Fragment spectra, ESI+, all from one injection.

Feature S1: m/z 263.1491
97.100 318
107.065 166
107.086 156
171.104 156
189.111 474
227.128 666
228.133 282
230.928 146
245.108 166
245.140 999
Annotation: Peaks explained: 245.140 C12H21O5+, 227.128 C12H19O4+, 189.111 C9H17O4+. Ion C12H23O6+, likely [M+H]+ of C12H22O6; structure open. Likely class: Hydroxy acids and derivatives. It comes off at 182 s.

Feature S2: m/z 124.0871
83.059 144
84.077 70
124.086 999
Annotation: The ion is C6H10N3+. It comes off at 577 s.

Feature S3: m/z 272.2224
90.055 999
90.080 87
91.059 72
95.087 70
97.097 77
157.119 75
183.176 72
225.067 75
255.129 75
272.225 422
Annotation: Ion C15H30NO3+, likely [M+H]+ of C15H29NO3; structure open. Likely class: Carboxylic acids and derivatives. It comes off at 347 s.

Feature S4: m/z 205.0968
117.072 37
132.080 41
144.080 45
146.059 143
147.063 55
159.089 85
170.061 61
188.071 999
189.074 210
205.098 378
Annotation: Level 3: C11H12N2O2 | [M+H]+ | Tryptophan or isomer | NC(Cc1c[nH]c2ccccc12)C(=O)O Could also be O=C(O)CNCc1c[nH]c2ccccc12. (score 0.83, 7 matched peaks). It comes off at 70 s.

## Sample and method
Species: Homo sapiens
Mass spectrometer: maXis
Method: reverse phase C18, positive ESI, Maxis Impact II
Material: skin swab, upper back
Time: Week 7
Clinical group: healthy
Project: Lululemon clothes study
MassIVE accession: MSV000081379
